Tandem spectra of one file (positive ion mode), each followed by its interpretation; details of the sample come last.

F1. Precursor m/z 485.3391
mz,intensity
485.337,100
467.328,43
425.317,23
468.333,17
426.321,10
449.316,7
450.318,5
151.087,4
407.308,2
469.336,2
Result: Likely formula C29H44N2O4 ([M+H]+, ion C29H45N2O4+). Estimated probability 0.94. Observed at 6.4 min.
Possible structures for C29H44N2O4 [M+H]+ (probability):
0.07 CC(CCC(=O)Nc1ncccc1O)C1CCC2C3CCC4CC(O)CCC4(C)C3CC(O)C12C (in silico)
0.05 CC(CCC(=O)Nc1ncccc1O)C1CCC2C3C(O)CC4CC(O)CCC4(C)C3CCC12C (in silico)
0.03 CC(CCC(=O)Nc1ncccc1O)C1CCC2C3CC(O)C4CC(O)CCC4(C)C3CCC12C (in silico)
0.85 other
Peak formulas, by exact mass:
151.087: C8H11N2O+
407.308: C27H39N2O+
425.317: C27H41N2O2+
449.316: C29H41N2O2+
467.328: C29H43N2O3+
485.337: C29H45N2O4+ precursor

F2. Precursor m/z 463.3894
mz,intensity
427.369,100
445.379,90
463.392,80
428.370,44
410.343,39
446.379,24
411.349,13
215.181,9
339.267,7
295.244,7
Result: Likely formula C28H50N2O3 ([M+H]+, ion C28H51N2O3+). Class: Steroids and steroid derivatives. Estimated probability 0.98. Observed at 4.8 min.
Peak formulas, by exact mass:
339.267: C19H35N2O3+
410.343: C28H44NO+
427.369: C28H47N2O+
445.379: C28H49N2O2+
463.392: C28H51N2O3+ precursor

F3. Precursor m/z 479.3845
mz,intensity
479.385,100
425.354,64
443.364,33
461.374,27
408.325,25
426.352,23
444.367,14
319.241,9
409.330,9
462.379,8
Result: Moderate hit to Putrescine-CA, CC(CCC(=O)NCCCCN)C1CCC2C3C(O)CC4CC(O)CCC4(C)C3CC(O)C12C; C28H50N2O4 as [M+H]+. The formula is firmer than the structure. Observed at 4.4 min.
Peak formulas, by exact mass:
408.325: C25H44O4+•
425.354: C28H45N2O+
443.364: C28H47N2O2+
461.374: C28H49N2O3+
479.385: C28H51N2O4+ precursor

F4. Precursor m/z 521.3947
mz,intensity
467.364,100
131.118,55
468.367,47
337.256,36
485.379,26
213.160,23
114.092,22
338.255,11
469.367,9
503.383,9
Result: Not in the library, but it fragments like a known compound (CC(CCC(=O)OC1CCNCC1)C1CCC2C3C(O)CC4CC(O)CCC4(C)C3CC(O)C12C) offset by +29.0265 = +CH3N. 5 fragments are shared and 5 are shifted. So [M+H]+ of C30H52N2O5. The scaffold is a hypothesis. Observed at 4.8 min.
Peak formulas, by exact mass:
114.092: C6H12NO+
131.118: C6H15N2O+
213.160: C11H21N2O2+
467.364: C30H47N2O2+

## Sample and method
Organism: Homo sapiens
Instrument: impact
This injection: treatment: surgery (ileocolonic resection or colectomy); clinical group: Crohn's disease; material: feces
Title: SEED Grants - IBD Fecal
